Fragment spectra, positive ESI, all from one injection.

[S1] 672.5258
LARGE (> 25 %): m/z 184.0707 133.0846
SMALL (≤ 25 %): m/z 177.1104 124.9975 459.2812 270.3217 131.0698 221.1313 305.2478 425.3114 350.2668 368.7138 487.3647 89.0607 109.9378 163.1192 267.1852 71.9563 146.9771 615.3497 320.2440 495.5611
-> No confident match or formula. Observed at 437 s.

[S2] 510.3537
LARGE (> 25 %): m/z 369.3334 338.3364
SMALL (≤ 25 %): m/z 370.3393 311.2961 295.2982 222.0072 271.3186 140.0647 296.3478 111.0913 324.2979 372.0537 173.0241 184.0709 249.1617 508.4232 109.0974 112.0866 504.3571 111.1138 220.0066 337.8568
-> Best ion formula, uncertain: C25H53NO7P+. Observed at 442 s.
Peaks: m/z 369.3334 C23H45O3+; m/z 311.2961 C20H39O2+; m/z 295.2982 C20H39O+; m/z 249.1617 C12H26O3P+

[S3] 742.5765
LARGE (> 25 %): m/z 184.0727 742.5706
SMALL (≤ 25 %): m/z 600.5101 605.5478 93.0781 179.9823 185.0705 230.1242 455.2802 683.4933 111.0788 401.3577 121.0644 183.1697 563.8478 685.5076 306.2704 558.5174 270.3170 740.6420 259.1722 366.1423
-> Lipid: PC O-34:3 (C42H80NO7P, [M+H]+). Sum composition; the individual chains are not resolved. Observed at 490 s.
Peaks: m/z 742.5706 C42H81NO7P+ (precursor); m/z 605.5478 C39H73O4+; m/z 600.5101 C35H71NO4P+; m/z 270.3170 C18H40N+; m/z 184.0727 C5H15NO4P+; m/z 121.0644 C8H9O+

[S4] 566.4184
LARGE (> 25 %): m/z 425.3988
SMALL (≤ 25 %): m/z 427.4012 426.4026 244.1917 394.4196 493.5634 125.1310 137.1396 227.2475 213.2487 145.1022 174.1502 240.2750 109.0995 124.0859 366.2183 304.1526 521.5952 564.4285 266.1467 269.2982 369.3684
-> Level 3: LPE 24:0 | C29H60NO7P | [M+H]+. Observed at 546 s.
Peaks: m/z 425.3988 C27H53O3+; m/z 244.1917 C13H26NO3+

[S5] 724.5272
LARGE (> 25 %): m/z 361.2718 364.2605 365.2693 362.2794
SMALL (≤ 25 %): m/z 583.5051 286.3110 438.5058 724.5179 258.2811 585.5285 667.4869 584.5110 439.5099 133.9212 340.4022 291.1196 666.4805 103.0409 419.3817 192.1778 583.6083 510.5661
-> Composition C41H75NO7P+; not identified further. Observed at 629 s.
Peaks: m/z 666.4805 C38H69NO6P+; m/z 583.5051 C39H67O3+; m/z 365.2693 C22H37O4+; m/z 364.2605 C18H39NO4P+; m/z 362.2794 C19H41NO3P+; m/z 361.2718 C23H37O3+; m/z 286.3110 C18H40NO+

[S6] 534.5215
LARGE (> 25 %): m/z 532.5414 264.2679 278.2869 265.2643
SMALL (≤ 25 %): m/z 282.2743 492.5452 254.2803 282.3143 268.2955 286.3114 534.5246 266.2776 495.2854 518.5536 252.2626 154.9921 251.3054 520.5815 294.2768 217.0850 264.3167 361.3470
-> Head-group and chain ions give ceramide: Cer 18:1;O2/17:0, C35H69NO3, [M+H-H2O]+. Observed at 690 s.
Peaks: m/z 534.5246 C35H68NO2+ (precursor); m/z 361.3470 C25H45O+; m/z 294.2768 C19H36NO+; m/z 286.3114 C18H40NO+; m/z 282.3143 C19H40N+; m/z 264.2679 C18H34N+

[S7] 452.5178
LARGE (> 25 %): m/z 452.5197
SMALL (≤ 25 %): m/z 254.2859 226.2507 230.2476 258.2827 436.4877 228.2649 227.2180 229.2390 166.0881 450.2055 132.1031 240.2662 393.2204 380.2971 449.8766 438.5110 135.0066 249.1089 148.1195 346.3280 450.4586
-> No annotation. Observed at 698 s.

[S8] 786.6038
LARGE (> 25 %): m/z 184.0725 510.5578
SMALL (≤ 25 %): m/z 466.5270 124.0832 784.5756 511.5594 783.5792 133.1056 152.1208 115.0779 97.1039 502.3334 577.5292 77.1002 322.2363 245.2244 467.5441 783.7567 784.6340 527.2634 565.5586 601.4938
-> Lipid: PC 36:2 (C44H84NO8P, [M+H]+). Observed at 700 s.
Peaks: m/z 601.4938 C35H70O5P+; m/z 577.5292 C34H74O4P+; m/z 510.5578 C34H72NO+; m/z 322.2363 C19H32NO3+; m/z 184.0725 C5H15NO4P+

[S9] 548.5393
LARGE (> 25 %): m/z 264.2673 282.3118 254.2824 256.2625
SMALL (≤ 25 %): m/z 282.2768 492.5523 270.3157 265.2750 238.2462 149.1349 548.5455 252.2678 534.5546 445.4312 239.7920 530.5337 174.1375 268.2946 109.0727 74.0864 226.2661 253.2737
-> Level 3: Cer 18:1;O2/18:0 | C36H71NO3 | [M+H-H2O]+. Observed at 721 s.
Peaks: m/z 548.5455 C36H70NO2+ (precursor); m/z 492.5523 C34H70N+; m/z 270.3157 C18H40N+; m/z 264.2673 C18H34N+; m/z 256.2625 C16H34NO+; m/z 254.2824 C17H36N+; m/z 252.2678 C17H34N+

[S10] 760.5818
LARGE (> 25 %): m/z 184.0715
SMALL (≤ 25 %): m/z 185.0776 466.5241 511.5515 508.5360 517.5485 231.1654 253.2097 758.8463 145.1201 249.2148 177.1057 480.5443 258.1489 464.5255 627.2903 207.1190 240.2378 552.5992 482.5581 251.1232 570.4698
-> PC 34:1, C42H82NO8P, [M+H]+; phosphatidylcholine by its class-specific fragments. Only the total of carbons and double bonds is known. Observed at 738 s.
Peaks: m/z 258.1489 C16H20NO2+

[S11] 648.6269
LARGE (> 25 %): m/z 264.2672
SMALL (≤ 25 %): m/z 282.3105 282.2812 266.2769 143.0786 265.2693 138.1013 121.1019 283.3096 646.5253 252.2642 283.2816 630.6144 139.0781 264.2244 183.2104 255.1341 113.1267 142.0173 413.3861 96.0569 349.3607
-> Head-group and chain ions give ceramide: Cer 18:1;O2/24:1, C42H81NO3, [M+H]+. Double-bond positions are not determined. Observed at 746 s.
Peaks: m/z 630.6144 C42H80NO2+; m/z 264.2672 C18H34N+; m/z 183.2104 C13H27+; m/z 121.1019 C9H13+

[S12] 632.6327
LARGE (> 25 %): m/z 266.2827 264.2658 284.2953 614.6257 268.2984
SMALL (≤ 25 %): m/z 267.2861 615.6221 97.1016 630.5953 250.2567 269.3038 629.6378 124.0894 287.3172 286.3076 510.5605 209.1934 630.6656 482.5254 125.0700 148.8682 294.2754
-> Lipid: Cer 18:1;O2/24:0 (C42H83NO3, [M+H-H2O]+). Double-bond positions are not determined. Observed at 765 s.
Peaks: m/z 614.6257 C42H80NO+; m/z 510.5605 C34H72NO+; m/z 284.2953 C18H38NO+; m/z 268.2984 C18H38N+; m/z 266.2827 C18H36N+; m/z 97.1016 C7H13+

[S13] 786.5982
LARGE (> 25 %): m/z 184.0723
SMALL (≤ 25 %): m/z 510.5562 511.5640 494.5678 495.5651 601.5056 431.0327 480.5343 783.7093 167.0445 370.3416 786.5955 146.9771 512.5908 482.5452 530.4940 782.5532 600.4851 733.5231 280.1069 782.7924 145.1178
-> Composition C44H85NO8P+; not identified further. Observed at 771 s.
Peaks: m/z 786.5955 C44H85NO8P+ (precursor); m/z 530.4940 C35H64NO2+; m/z 494.5678 C34H72N+; m/z 184.0723 C5H15NO4P+

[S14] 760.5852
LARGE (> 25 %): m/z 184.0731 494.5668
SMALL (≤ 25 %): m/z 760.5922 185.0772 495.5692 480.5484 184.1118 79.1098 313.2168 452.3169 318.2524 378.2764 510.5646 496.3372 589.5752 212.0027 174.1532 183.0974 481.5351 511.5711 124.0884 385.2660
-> PC 34:1, C42H82NO8P, [M+H]+; phosphatidylcholine by its class-specific fragments. Only the total of carbons and double bonds is known. Observed at 782 s.
Peaks: m/z 760.5922 C42H83NO8P+ (precursor); m/z 496.3372 C24H51NO7P+; m/z 494.5668 C34H72N+; m/z 481.5351 C33H69O+; m/z 480.5484 C33H70N+; m/z 313.2168 C21H29O2+; m/z 184.1118 C13H14N+; m/z 184.0731 C5H15NO4P+

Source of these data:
Organism listed for the study: Pseudomonas aeruginosa group
Mass spectrometer: maXis
Study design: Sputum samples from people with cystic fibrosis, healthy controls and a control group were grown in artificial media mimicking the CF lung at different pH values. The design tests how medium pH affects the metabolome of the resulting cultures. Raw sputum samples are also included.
Sample: setting: pH 7.5; material: sputum culture in artificial CF medium
Project: WinCF pH Experiments
MassIVE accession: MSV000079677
